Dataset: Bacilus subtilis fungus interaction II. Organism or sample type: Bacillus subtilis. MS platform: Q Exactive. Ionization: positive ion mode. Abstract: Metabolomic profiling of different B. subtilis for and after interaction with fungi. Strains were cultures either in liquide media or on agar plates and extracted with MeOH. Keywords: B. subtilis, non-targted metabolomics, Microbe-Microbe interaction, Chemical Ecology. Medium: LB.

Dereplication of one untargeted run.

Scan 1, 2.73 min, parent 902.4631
86.0966 7.2 [C5H12N+]
120.0810 38.4 [C8H10N+]
125.0710 2.8
167.0818 12.7 [C8H11N2O2+]
183.1499 3.5
184.1080 8.2 [C8H14N3O2+]
195.0768 8.8 [C9H11N2O3+]
201.1234 6.5 [C9H17N2O3+]
207.1130 2.4
212.1033 40.0 [C9H14N3O3+]
217.0976 5.6 [C12H13N2O2+]
229.1551 100.0 [C11H21N2O3+]
235.1082 2.8
264.1353 2.9
309.1469 4.1 [C16H17N6O+]
326.1725 2.3
332.1247 10.2
343.1975 3.5
350.1359 13.1
435.2238 7.3
440.2512 33.9
463.2219 3.9
674.3174 3.0
902.4688 2.7 [C42H64N9O13+ (precursor)]
Assignment: Likely formula C42H63N9O13 ([M+H]+, ion C42H64N9O13+). Class: Peptidomimetics. Estimated probability 0.92.
Chance of each structure for C42H63N9O13 [M+H]+: CCC(C)C(NC(=O)C1CCCN1C(=O)C(CC(N)=O)NC(=O)C1CCCN1C(=O)C(NC(=O)C(CC(=O)O)NC(=O)C(CO)NC(=O)C(N)Cc1ccccc1)C(C)CC)C(=O)O, p=0.14 | not listed, p=0.86

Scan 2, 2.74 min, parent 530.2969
84.0811 6.1 [C5H10N+]
86.0967 27.4 [C5H12N+]
115.0870 3.1
116.0709 13.1 [C5H10NO2+]
120.0810 34.7 [C8H10N+]
127.0868 44.6 [C6H11N2O+]
129.1026 2.8
147.1121 2.2
155.0817 82.8 [C7H11N2O2+]
183.1495 14.2 [C10H19N2O+]
201.1235 2.0
211.1437 2.4
217.1339 69.8 [C13H17N2O+]
229.1551 100.0 [C11H21N2O3+]
240.1707 5.7 [C12H22N3O2+]
244.1661 2.6
245.1286 27.1 [C14H17N2O2+]
263.1390 50.8 [C14H19N2O3+]
268.1649 12.3 [C13H22N3O3+]
274.1552 5.6 [C15H20N3O2+]
286.1764 20.5 [C13H24N3O4+]
302.1504 18.1 [C16H20N3O3+]
303.1522 8.0
360.1902 4.6
383.2273 17.5
387.2408 23.1
393.2158 3.1
415.2350 8.1 [C22H31N4O4+]
480.2575 3.0
480.7608 2.9
512.2908 5.8
530.2989 35.2 [C27H40N5O6+ (precursor)]
Assignment: Likely formula C27H39N5O6 ([M+H]+, ion C27H40N5O6+). Class: Polypeptides. Estimated probability 0.97.

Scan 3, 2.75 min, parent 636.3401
86.0966 7.5 [C5H12N+]
116.0707 19.0 [C5H10NO2+]
120.0809 21.9 [C8H10N+]
136.0759 15.9 [C8H10NO+]
233.1289 100.0 [C13H17N2O2+]
233.1637 15.8 [C12H19N5+•]
261.1236 73.4 [C14H17N2O3+]
261.1594 10.1 [C15H21N2O2+]
279.1339 9.6 [C14H19N2O4+]
351.2075 2.1
358.2131 4.8 [C20H28N3O3+]
376.1874 29.0 [C19H26N3O5+]
379.2022 2.2
408.1917 2.2
493.2799 2.6
Assignment: Likely formula C34H45N5O7 ([M+H]+, ion C34H46N5O7+). Estimated probability 1.00.
Chance of each structure for C34H45N5O7 [M+H]+: CC(C)CC(NC(=O)C(N)Cc1ccccc1)C(=O)N1CCCC1C(=O)NC(Cc1ccc(O)cc1)C(=O)N1CCCC1C(=O)O (in silico), p=0.06 | CCC(C)C(NC(=O)C(N)Cc1ccccc1)C(=O)N1CCCC1C(=O)NC(Cc1ccc(O)cc1)C(=O)N1CCCC1C(=O)O (in silico), p=0.05 | not listed, p=0.89

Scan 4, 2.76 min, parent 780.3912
267.0959 1.3
308.1569 1.8 [C10H22N5O6+]
382.1743 1.0
409.2215 12.0
437.2164 1.9
455.2270 6.3
506.2733 1.1
511.2138 2.6
552.2802 14.8
635.3177 5.3
663.3125 3.5
681.3234 38.3
780.3918 100.0 [C37H55N7NaO10+ (precursor)]
Assignment: Likely formula C37H55N7O10 ([M+Na]+, ion C37H55N7NaO10+). Class: Carboxylic acids and derivatives. Estimated probability 0.99.
Chance of each structure for C37H55N7O10 [M+Na]+: CC(NC(=O)C(N)C(C)C)C(=O)N1CCCC1C(=O)NC(Cc1ccccc1)C(=O)N1CCCC1C(=O)NC(CCC(=O)O)C(=O)NC(C(=O)O)C(C)C (in silico), p=0.21 | not listed, p=0.79

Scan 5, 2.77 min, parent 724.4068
86.0967 8.0 [C5H12N+]
116.0708 7.5 [C5H10NO2+]
120.0811 7.4 [C8H10N+]
127.0869 10.2 [C6H11N2O+]
155.0817 75.7 [C7H11N2O2+]
183.0769 3.7
183.1495 100.0 [C10H19N2O+]
211.1443 16.4 [C11H19N2O2+]
217.1341 27.5 [C13H17N2O+]
224.1399 2.8
229.1551 3.9
240.1712 19.5 [C12H22N3O2+]
245.1288 15.9 [C14H17N2O2+]
250.1562 2.3
252.1345 34.9 [C12H18N3O3+]
268.1659 6.6 [C13H22N3O3+]
326.2079 5.3
337.2236 94.0
365.2192 66.1 [C18H29N4O4+]
383.2293 2.3
399.2017 5.2
480.2824 67.2 [C23H38N5O6+]
581.3448 2.5
609.3417 15.4
627.3528 4.0
724.4089 22.0 [C37H54N7O8+ (precursor)]
Assignment: Likely formula C37H53N7O8 ([M+H]+, ion C37H54N7O8+). Class: Polypeptides. Estimated probability 0.96.
Chance of each structure for C37H53N7O8 [M+H]+: CCC(C)C(NC(=O)C1CCCN1C(=O)CNC(=O)C1CCCN1C(=O)C(Cc1ccccc1)NC(=O)C1CCCN1)C(=O)N1CCCC1C(=O)O (in silico), p=0.15 | CC(C)CC(NC(=O)C1CCCN1C(=O)CNC(=O)C1CCCN1C(=O)C(Cc1ccccc1)NC(=O)C1CCCN1)C(=O)N1CCCC1C(=O)O (in silico), p=0.03 | not listed, p=0.82

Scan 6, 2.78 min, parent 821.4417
86.0965 6.1 [C5H12N+]
127.0867 15.4 [C6H11N2O+]
155.0818 17.0 [C7H11N2O2+]
169.1337 100.0 [C9H17N2O+]
197.1287 15.6 [C10H17N2O2+]
215.1395 93.5 [C10H19N2O3+]
241.0818 4.3 [C10H13N2O5+]
253.1556 2.0
254.1501 2.5
255.0977 4.0 [C11H15N2O5+]
272.1604 17.7 [C12H22N3O4+]
292.1290 2.7
310.2119 4.4
338.1347 29.5 [C15H20N3O6+]
339.2400 3.1
367.2341 6.0
385.2453 15.2
391.1978 2.4
409.2089 26.4
419.1923 3.2
437.2033 46.3
522.2938 3.1
550.2878 12.7
581.3673 10.2
607.3096 9.7
Assignment: Likely formula C38H60N8O12 ([M+H]+, ion C38H61N8O12+). Class: Polypeptides. Estimated probability 0.93.
Chance of each structure for C38H60N8O12 [M+H]+: CC(C)CC(NC(=O)C(NC(=O)C1CCCN1C(=O)C(CCC(=O)O)NC(=O)C1CCC(=O)N1)C(C)C)C(=O)NCC(=O)N1CCCC1C(=O)NC(C(=O)O)C(C)C (in silico), p=0.17 | not listed, p=0.83

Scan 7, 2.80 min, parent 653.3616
84.0445 7.8 [C4H6NO+]
86.0966 25.3 [C5H12N+]
87.0555 5.0 [C3H7N2O+]
101.0709 8.3 [C4H9N2O+]
115.0867 39.7 [C5H11N2O+]
138.1276 6.0 [C9H16N+]
173.1289 6.5 [C8H17N2O2+]
183.1132 5.8 [C9H15N2O2+]
198.1238 18.6 [C9H16N3O2+]
200.1394 11.5 [C9H18N3O2+]
209.0929 4.8 [C10H13N2O3+]
225.0983 7.5 [C9H13N4O3+]
226.0828 7.7 [C9H12N3O4+]
226.1190 100.0 [C10H16N3O3+]
228.1342 11.4 [C10H18N3O3+]
243.1092 11.9 [C9H15N4O4+]
244.1298 4.8 [C10H18N3O4+]
294.1446 5.0 [C14H20N3O4+]
295.1407 9.2
297.1559 11.0
312.1653 10.2 [C12H26NO8+]
323.1348 10.9
326.2066 4.6
340.1622 73.6 [C14H22N5O5+]
408.2267 10.6 [C21H32N2O6+•]
425.2516 15.8
453.2463 34.4 [C20H33N6O6+]
505.2407 5.5 [C23H33N6O7+]
522.2670 22.2 [C23H36N7O7+]
523.2521 4.9 [C23H35N6O8+]
540.2755 6.7
618.3257 11.1 [C29H44N7O8+ loss of H2O + NH3]
625.3683 5.8 [C28H49N8O8+ loss of CO]
635.3525 22.9 [C29H47N8O8+ loss of H2O]
636.3357 11.8 [C29H46N7O9+ loss of NH3]
653.3627 19.3 [C29H49N8O9+ (precursor)]
Assignment: Likely formula C29H48N8O9 ([M+H]+, ion C29H49N8O9+). Class: Carboxylic acids and derivatives. Estimated probability 1.00.

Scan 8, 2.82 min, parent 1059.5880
120.0808 7.4 [C8H10N+]
127.0867 14.5 [C6H11N2O+]
155.0817 18.6 [C7H11N2O2+]
183.1491 2.6
217.1340 3.0
229.1550 100.0 [C11H21N2O3+]
245.1290 2.3
274.1546 2.3
284.1401 3.7
302.1499 6.3 [C16H20N3O3+]
376.2240 6.8
530.2975 23.3
Assignment: Ion formula C54H79N10O12+; adduct and structure open. Class: Polypeptides. Estimated probability 0.96.
Chance of each structure for C27H39N5O6 [2M+H]+: CCC(C)C(NC(=O)C1CCCN1C(=O)C(Cc1ccccc1)NC(=O)C1CCCN1C(=O)CN)C(=O)O, p=0.30 | CC(C)CC(NC(=O)C1CCCN1C(=O)C(Cc1ccccc1)NC(=O)C1CCCN1C(=O)CN)C(=O)O, p=0.21 | not listed, p=0.49
